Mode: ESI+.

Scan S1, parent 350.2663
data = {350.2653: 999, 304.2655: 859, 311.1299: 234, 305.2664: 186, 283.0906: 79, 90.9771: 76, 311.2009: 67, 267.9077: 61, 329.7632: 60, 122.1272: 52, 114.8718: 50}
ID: No confident match or formula. Retention 431 s.

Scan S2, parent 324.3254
data = {284.2937: (999, "C18H38NO+ (loss of C3H4)"), 324.3254: (395, "C21H42NO+ (precursor)"), 261.8939: 296, 90.9765: 191, 233.9007: 160, 285.3014: 96, 80.9486: 95, 69.0706: (88, "C5H9+"), 57.0704: (67, "C4H9+")}
ID: The ion is C21H42NO+. Estimated probability 1.00. Retention 361 s.

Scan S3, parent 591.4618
data = {95.0854: (999, "C7H11+"), 81.0699: (868, "C6H9+"), 279.2310: (713, "C18H31O2+"), 67.0545: (514, "C5H7+"), 591.4592: (507, "C36H63O6+ (precursor)"), 109.1012: (438, "C8H13+"), 121.1011: (335, "C9H13+"), 97.1010: (324, "C7H13+"), 69.0702: (298, "C5H9+"), 93.0697: (298, "C7H9+"), 83.0856: (287, "C6H11+"), 123.1168: (268, "C9H15+"), 277.2155: (265, "C18H29O2+"), 107.0853: (246, "C8H11+"), 135.1185: 234, 125.0959: 211, 137.1326: (208, "C10H17+"), 119.0855: (204, "C9H11+"), 149.1344: 184, 147.1187: 181, 133.1012: (174, "C10H13+"), 447.3459: 171}
ID: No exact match. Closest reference: a known compound, CC(=O)OC(C)(C)C1CCC(C)(C2CCC3(C)C2CCC2C4(C)CCC(O)C(C)(C)C4CCC23C)O1 ([M+H]+ 503.4095), shifted by +88.0524 (+C4H8O2). (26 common, 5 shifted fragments) Formula C36H62O6, [M+H]+. The formula is firmer than the structure. Retention 341 s.

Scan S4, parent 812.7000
data = {184.0733: 999, 264.2678: (831, "C18H34N+"), 265.2715: 152, 86.0963: 92, 185.0769: 74, 252.2719: 69, 282.2779: (67, "C18H36NO+"), 125.0011: 50}
ID: [M+H]+ of HexCer 18:1;O2/24:0, C48H93NO8 (rule-based lipid annotation). Double-bond positions are not determined. Retention 435 s.

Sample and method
Sample origin: Homo sapiens
Mass spectrometer: Q Exactive
Preparation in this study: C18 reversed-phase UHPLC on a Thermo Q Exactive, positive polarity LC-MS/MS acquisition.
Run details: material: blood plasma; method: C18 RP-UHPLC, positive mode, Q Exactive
Title: ONR HumanStudy
Keywords: Sleep
